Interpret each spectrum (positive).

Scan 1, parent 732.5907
abundant [above 40% of base peak]: 184.0729 [C5H15NO4P+]. less abundant [10-40%]: 57.0700 [C4H9+], 71.0855 [C5H11+], 86.0963 [C5H12N+], 591.5710 [C39H75O3+]. low abundance [below 10%]: 81.0698 [C6H9+], 85.1011 [C6H13+], 109.1013 [C8H13+], 124.9994 [C2H6O4P+], 435.3459.
Annotation: Ion formula C41H83NO7P+; adduct and structure open. Confidence 0.93. It comes off at 552 s. CE 32.

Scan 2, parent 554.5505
abundant [above 40% of base peak]: 554.5503 [C35H72NO3+ precursor]. less abundant [10-40%]: 270.2787 [C17H36NO+], 311.2939 [C20H39O2+]. low abundance [below 10%]: 57.0700 [C4H9+], 70.0650, 71.0855 [C5H11+], 102.0912, 116.1068, 283.2627 [C18H35O2+], 298.3102 [C19H40NO+].
Annotation: Ion formula C35H72NO3+; adduct and structure open. Confidence 0.99. It comes off at 552 s. CE 32.

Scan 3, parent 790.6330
abundant [above 40% of base peak]: 184.0729 [C5H15NO4P+]. less abundant [10-40%]: 86.0963 [C5H12N+], 124.9995 [C2H6O4P+], 185.0764, 186.0773. low abundance [below 10%]: 60.0808 [C3H10N+], 87.0996.
Annotation: Ion formula C44H89NO8P+; adduct and structure open. Class: Glycerophospholipids. Confidence 1.00. It comes off at 552 s. CE 32.

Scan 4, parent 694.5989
abundant [above 40% of base peak]: 57.0700 [C4H9+], 395.3148 [C24H43O4+], 421.3301 [C26H45O4+], 423.3461 [C26H47O4+], 575.5029 [C37H67O4+]. less abundant [10-40%]: 67.0542 [C5H7+], 81.0697 [C6H9+], 85.0647 [C5H9O+], 95.0854 [C7H11+], 397.3302 [C24H45O4+].
Annotation: triacylglycerol; TG 39:2; C42H76O6; [M+NH4]+. It comes off at 558 s. CE 32.

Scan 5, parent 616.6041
abundant [above 40% of base peak]: 250.2524 [C17H32N+], 616.6024 [C41H78NO2+ precursor]. less abundant [10-40%]: 82.0649 [C5H8N+], 264.2680 [C18H34N+], 268.2629 [C17H34NO+]. low abundance [below 10%]: 67.0541 [C5H7+], 81.0697 [C6H9+], 238.2525 [C16H32N+], 262.2524 [C18H32N+], 598.5913 [C41H76NO+].
Annotation: Ion formula C41H78NO2+; adduct and structure open. Confidence 0.98. It comes off at 558 s. CE 32.

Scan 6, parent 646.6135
abundant [above 40% of base peak]: 262.2526 [C18H32N+], 628.6031 [C42H78NO2+]. less abundant [10-40%]: 82.0650 [C5H8N+], 264.2682 [C18H34N+], 280.2635 [C18H34NO+], 610.5923 [C42H76NO+]. low abundance [below 10%]: 67.0541 [C5H7+], 81.0698 [C6H9+], 250.2529 [C17H32N+], 629.6133.
Annotation: Level 3: Cer 42:3;O2 | C42H79NO3 | [M+H]+. Only the total of carbons and double bonds is known. It comes off at 552 s. CE 32.

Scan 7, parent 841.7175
abundant [above 40% of base peak]: 184.0728 [C5H15NO4P+]. less abundant [10-40%]: 86.0962 [C5H12N+], 841.7157 [C49H98N2O6P+ precursor]. low abundance [below 10%]: 60.0808, 124.9995 [C2H6O4P+].
Annotation: Lipid: SM 44:2;O2 (C49H97N2O6P, [M+H]+). It comes off at 560 s. CE 32.

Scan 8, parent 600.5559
abundant [above 40% of base peak]: 313.2734 [C19H37O3+], 327.2890 [C20H39O3+], 565.5185 [C36H69O4+]. less abundant [10-40%]: 57.0700 [C4H9+], 71.0854 [C5H11+], 81.0698 [C6H9+], 85.1011 [C6H13+], 95.0854 [C7H11+]. low abundance [below 10%]: 83.0855 [C6H11+], 109.1012 [C8H13+].
Annotation: DG 16:0_17:0, C36H70O5, [M+NH4]+; diacylglycerol by its class-specific fragments. It comes off at 557 s. CE 32.

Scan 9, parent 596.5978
abundant [above 40% of base peak]: 578.5872 [C38H76NO2+], 596.5977 [C38H78NO3+ precursor]. less abundant [10-40%]: 60.0444 [C2H6NO+], 81.0698 [C6H9+], 95.0854 [C7H11+], 266.2841 [C18H36N+], 284.2945 [C18H38NO+], 294.3154 [C20H40N+], 312.3256 [C20H42NO+]. low abundance [below 10%]: 67.0542 [C5H7+].
Annotation: C38H78NO3+; most likely C38H77NO3 as [M+H]+. No structure assigned. Confidence 0.97. It comes off at 560 s. CE 32.

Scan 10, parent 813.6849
abundant [above 40% of base peak]: 184.0728 [C5H15NO4P+]. less abundant [10-40%]: 86.0963 [C5H12N+], 813.6852 [C47H94N2O6P+ precursor]. low abundance [below 10%]: 60.0808, 124.9995 [C2H6O4P+].
Annotation: [M+H]+ of SM 42:2;O2, C47H93N2O6P (rule-based lipid annotation). It comes off at 554 s. CE 32.

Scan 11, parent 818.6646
abundant [above 40% of base peak]: 184.0729 [C5H15NO4P+]. less abundant [10-40%]: 86.0963 [C5H12N+], 124.9995 [C2H6O4P+], 818.6676 [C46H93NO8P+ precursor]. low abundance [below 10%]: 60.0808 [C3H10N+], 185.0764, 186.0773.
Annotation: PC 38:0, C46H92NO8P, [M+H]+; phosphatidylcholine by its class-specific fragments. It comes off at 559 s. CE 32.

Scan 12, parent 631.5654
abundant [above 40% of base peak]: 631.5659 [C41H75O4+ precursor]. less abundant [10-40%]: 55.0543 [C4H7+], 67.0541 [C5H7+], 69.0697 [C5H9+], 81.0697 [C6H9+], 83.0854 [C6H11+], 95.0853 [C7H11+]. low abundance [below 10%]: 97.1010 [C7H13+], 109.1010 [C8H13+], 121.1008.
Annotation: Ion formula probably C41H75O4+. It comes off at 560 s. CE 32.

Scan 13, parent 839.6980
abundant [above 40% of base peak]: 184.0728 [C5H15NO4P+]. less abundant [10-40%]: 86.0963 [C5H12N+], 839.6999 [C49H96N2O6P+ precursor]. low abundance [below 10%]: 60.0808, 124.9995 [C2H6O4P+].
Annotation: Lipid: SM 44:3;O2 (C49H95N2O6P, [M+H]+). It comes off at 551 s. CE 32.

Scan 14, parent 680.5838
abundant [above 40% of base peak]: 81.0698 [C6H9+], 381.2993 [C23H41O4+], 383.3148 [C23H43O4+], 407.3147 [C25H43O4+], 409.3305 [C25H45O4+], 575.5028 [C37H67O4+]. less abundant [10-40%]: 67.0541 [C5H7+], 69.0698 [C5H9+], 71.0490 [C4H7O+], 95.0854 [C7H11+].
Annotation: triacylglycerol; TG 38:2; C41H74O6; [M+NH4]+. It comes off at 555 s. CE 32.

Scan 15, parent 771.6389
abundant [above 40% of base peak]: 264.2683 [C18H34N+], 612.6081 [C42H78NO+], 630.6198 [C42H80NO2+]. less abundant [10-40%]: 67.0541 [C5H7+], 69.0698 [C5H9+], 95.0853 [C7H11+], 184.0728 [C5H15NO4P+], 390.3722 [C26H48NO+], 771.6390 [C44H88N2O6P+ precursor]. low abundance [below 10%]: 81.0698 [C6H9+].
Annotation: Ion formula C44H88N2O6P+; adduct and structure open. Confidence 0.98. It comes off at 556 s. CE 32.

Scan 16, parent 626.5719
abundant [above 40% of base peak]: 327.2891 [C20H39O3+], 339.2889 [C21H39O3+], 591.5340 [C38H71O4+]. less abundant [10-40%]: 57.0700 [C4H9+], 67.0541 [C5H7+], 69.0698 [C5H9+], 71.0854 [C5H11+], 81.0698 [C6H9+], 83.0853 [C6H11+], 95.0854 [C7H11+].
Annotation: Level 3: DG 17:0_18:1 | C38H72O5 | [M+NH4]+. It comes off at 553 s. CE 32.

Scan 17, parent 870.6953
abundant [above 40% of base peak]: 184.0728 [C5H15NO4P+]. less abundant [10-40%]: 86.0963 [C5H12N+], 124.9995 [C2H6O4P+], 870.6954 [C50H97NO8P+ precursor].
Annotation: PC 42:2, C50H96NO8P, [M+H]+; phosphatidylcholine by its class-specific fragments. It comes off at 557 s. CE 32.

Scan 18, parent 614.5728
abundant [above 40% of base peak]: 313.2733 [C19H37O3+], 341.3044 [C21H41O3+], 579.5338 [C37H71O4+]. less abundant [10-40%]: 57.0700 [C4H9+], 71.0854 [C5H11+], 81.0698 [C6H9+], 85.1010 [C6H13+], 95.0854 [C7H11+]. low abundance [below 10%]: 83.0854 [C6H11+], 109.1011 [C8H13+].
Annotation: Head-group and chain ions give diacylglycerol: DG 16:0_18:0, C37H72O5, [M+NH4]+. It comes off at 560 s. CE 32.

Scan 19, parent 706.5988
abundant [above 40% of base peak]: 407.3147 [C25H43O4+], 409.3304 [C25H45O4+], 601.5178 [C39H69O4+]. less abundant [10-40%]: 67.0541 [C5H7+], 69.0698 [C5H9+], 71.0490 [C4H7O+], 81.0697 [C6H9+], 83.0853 [C6H11+], 95.0854 [C7H11+], 109.1012 [C8H13+].
Annotation: [M+NH4]+ of TG 40:3, C43H76O6 (rule-based lipid annotation). Sum composition; the individual chains are not resolved. It comes off at 555 s. CE 32.

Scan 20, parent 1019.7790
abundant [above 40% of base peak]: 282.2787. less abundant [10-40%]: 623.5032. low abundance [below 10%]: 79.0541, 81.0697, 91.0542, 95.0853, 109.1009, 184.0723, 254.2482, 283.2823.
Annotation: No confident match or formula. It comes off at 556 s. CE 32.

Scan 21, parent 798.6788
abundant [above 40% of base peak]: 264.2681 [C18H34N+]. less abundant [10-40%]: 618.6182 [C41H80NO2+], 780.6719 [C47H90NO7+]. low abundance [below 10%]: 82.0650 [C5H8N+], 184.0728, 250.2527 [C17H32N+], 252.2681 [C17H34N+], 265.2719, 282.2789 [C18H36NO+], 600.6073 [C41H78NO+].
Annotation: HexCer 18:1;O2/23:0, C47H91NO8, [M+H]+; hexosylceramide by its class-specific fragments. It comes off at 559 s. CE 32.

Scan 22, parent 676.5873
abundant [above 40% of base peak]: 355.3201 [C22H43O3+]. less abundant [10-40%]: 57.0700 [C4H9+], 67.0541 [C5H7+], 71.0854 [C5H11+], 81.0698 [C6H9+], 95.0854 [C7H11+], 203.1790 [C15H23+], 269.2259 [C20H29+], 287.2366 [C20H31O+], 361.2733 [C23H37O3+].
Annotation: Lipid: DG 19:0_20:4 (C42H74O5, [M+NH4]+). It comes off at 554 s. CE 32.

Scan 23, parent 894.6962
abundant [above 40% of base peak]: 184.0729 [C5H15NO4P+]. less abundant [10-40%]: 86.0963 [C5H12N+], 124.9995 [C2H6O4P+], 894.6964 [C52H97NO8P+ precursor].
Annotation: [M+H]+ of PC 44:4, C52H96NO8P (rule-based lipid annotation). It comes off at 557 s. CE 32.

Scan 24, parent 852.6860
abundant [above 40% of base peak]: 184.0728 [C5H15NO4P+]. less abundant [10-40%]: 86.0962 [C5H12N+], 124.9995 [C2H6O4P+], 852.6862 [C50H95NO7P+ precursor]. low abundance [below 10%]: 60.0808, 81.0698, 95.0854.
Annotation: ether phosphatidylcholine; PC O-42:4; C50H94NO7P; [M+H]+. It comes off at 556 s. CE 32.

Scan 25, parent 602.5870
abundant [above 40% of base peak]: 262.2525 [C18H32N+], 264.2681 [C18H34N+], 602.5869 [C40H76NO2+ precursor]. less abundant [10-40%]: 82.0650 [C5H8N+], 236.2369 [C16H30N+], 280.2631 [C18H34NO+], 584.5760 [C40H74NO+]. low abundance [below 10%]: 81.0698 [C6H9+], 250.2526 [C17H32N+], 282.2788 [C18H36NO+].
Annotation: Ion formula C40H76NO2+; adduct and structure open. Confidence 1.00. It comes off at 554 s. CE 32.

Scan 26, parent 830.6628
abundant [above 40% of base peak]: 184.0729 [C5H15NO4P+]. less abundant [10-40%]: 86.0963 [C5H12N+], 124.9996 [C2H6O4P+], 830.6670 [C47H93NO8P+ precursor]. low abundance [below 10%]: 60.0809, 185.0765.
Annotation: [M+H]+ of PC 39:1, C47H92NO8P (rule-based lipid annotation). It comes off at 553 s. CE 32.

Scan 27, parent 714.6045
abundant [above 40% of base peak]: 369.3358 [C23H45O3+]. less abundant [10-40%]: 57.0700 [C4H9+], 71.0854 [C5H11+], 81.0698 [C6H9+], 95.0853 [C7H11+], 311.2365 [C22H31O+], 385.2730 [C25H37O3+]. low abundance [below 10%]: 67.0542 [C5H7+], 91.0541 [C7H7+], 293.2260 [C22H29+].
Annotation: [M+NH4]+ of DG 20:0_22:6, C45H76O5 (rule-based lipid annotation). Chain lengths come from the fragments; sn-positions and double-bond positions are open. It comes off at 555 s. CE 32.

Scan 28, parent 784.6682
abundant [above 40% of base peak]: 264.2682 [C18H34N+]. less abundant [10-40%]: 184.0728, 604.6019 [C40H78NO2+], 766.6559 [C46H88NO7+]. low abundance [below 10%]: 82.0650 [C5H8N+], 86.0963, 252.2685 [C17H34N+], 265.2718, 282.2790 [C18H36NO+], 586.5919 [C40H76NO+].
Annotation: Fragments are those of a hexosylceramide. Mass fits HexCer 18:1;O2/22:0, C46H89NO8, as [M+H]+. It comes off at 554 s. CE 32.

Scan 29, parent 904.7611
abundant [above 40% of base peak]: 67.0541 [C5H7+], 81.0698 [C6H9+], 93.0698 [C7H9+], 95.0853 [C7H11+], 293.2106 [C18H29O3+], 575.5028 [C37H67O4+], 605.4771 [C37H65O6+], 613.4828, 631.4937 [C39H67O6+], 853.7289.
Annotation: Ion formula probably C55H102NO8+. It comes off at 559 s. CE 32.

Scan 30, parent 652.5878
abundant [above 40% of base peak]: 339.2890 [C21H39O3+], 353.3045 [C22H41O3+], 617.5508 [C40H73O4+]. less abundant [10-40%]: 67.0542 [C5H7+], 69.0698 [C5H9+], 81.0698 [C6H9+], 83.0854 [C6H11+], 95.0854 [C7H11+], 337.2732 [C21H37O3+], 355.3200 [C22H43O3+].
Annotation: [M+NH4]+ of DG 37:2, C40H74O5 (rule-based lipid annotation). It comes off at 554 s. CE 32.

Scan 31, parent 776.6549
abundant [above 40% of base peak]: 184.0729 [C5H15NO4P+]. less abundant [10-40%]: 86.0963 [C5H12N+], 124.9996 [C2H6O4P+], 776.6536 [C44H91NO7P+ precursor]. low abundance [below 10%]: 60.0808 [C3H10N+].
Annotation: Lipid: PC O-36:0 (C44H90NO7P, [M+H]+). It comes off at 556 s. CE 32.

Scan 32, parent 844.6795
abundant [above 40% of base peak]: 184.0728 [C5H15NO4P+]. less abundant [10-40%]: 86.0962 [C5H12N+], 124.9995 [C2H6O4P+], 844.6794 [C48H95NO8P+ precursor]. low abundance [below 10%]: 60.0808.
Annotation: Level 3: PC 40:1 | C48H94NO8P | [M+H]+. It comes off at 557 s. CE 32.

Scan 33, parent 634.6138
abundant [above 40% of base peak]: 250.2525 [C17H32N+], 616.6030 [C41H78NO2+]. less abundant [10-40%]: 82.0650 [C5H8N+], 262.2525 [C18H32N+], 264.2682 [C18H34N+], 268.2630 [C17H34NO+], 598.5913 [C41H76NO+]. low abundance [below 10%]: 67.0542 [C5H7+], 81.0698 [C6H9+], 238.2524 [C16H32N+].
Annotation: C41H80NO3+; most likely C41H79NO3 as [M+H]+. No structure assigned. Confidence 0.95. It comes off at 557 s. CE 32.

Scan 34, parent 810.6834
abundant [above 40% of base peak]: 264.2682 [C18H34N+]. less abundant [10-40%]: 184.0729, 630.6187 [C42H80NO2+], 792.6720 [C48H90NO7+]. low abundance [below 10%]: 82.0650 [C5H8N+], 86.0963, 124.9995, 252.2685 [C17H34N+], 282.2787 [C18H36NO+], 612.6086 [C42H78NO+].
Annotation: Level 3: HexCer 18:1;O2/24:1 | C48H91NO8 | [M+H]+. It comes off at 553 s. CE 32.

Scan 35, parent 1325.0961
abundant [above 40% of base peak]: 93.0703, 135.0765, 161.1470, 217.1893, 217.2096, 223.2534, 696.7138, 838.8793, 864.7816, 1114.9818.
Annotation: No confident match or formula. It comes off at 551 s. CE 32.

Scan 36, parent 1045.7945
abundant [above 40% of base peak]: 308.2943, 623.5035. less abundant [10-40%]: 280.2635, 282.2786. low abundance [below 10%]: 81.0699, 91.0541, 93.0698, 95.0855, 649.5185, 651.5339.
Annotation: No annotation. It comes off at 555 s. CE 32.

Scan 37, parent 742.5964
abundant [above 40% of base peak]: 57.0700 [C4H9+], 397.3295 [C24H45O4+]. less abundant [10-40%]: 67.0542 [C5H7+], 71.0854 [C5H11+], 81.0698 [C6H9+], 85.0646 [C5H9O+], 91.0541 [C7H7+], 95.0853 [C7H11+], 469.3292 [C30H45O4+], 623.5017 [C41H67O4+].
Annotation: C46H80NO6+; most likely C46H76O6 as [M+NH4]+. No structure assigned. Confidence 0.97. It comes off at 552 s. CE 32.

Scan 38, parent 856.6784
abundant [above 40% of base peak]: 184.0728 [C5H15NO4P+]. less abundant [10-40%]: 86.0963 [C5H12N+], 124.9995 [C2H6O4P+], 856.6815 [C49H95NO8P+ precursor]. low abundance [below 10%]: 60.0808, 185.0764.
Annotation: Ion formula C49H95NO8P+; adduct and structure open. Confidence 0.99. It comes off at 556 s. CE 32.

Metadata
Species: Mus musculus
Acquired on: Thermo Q Exactive HF hybrid Orbitrap
Material: liver
Medium: standard chow diet
Data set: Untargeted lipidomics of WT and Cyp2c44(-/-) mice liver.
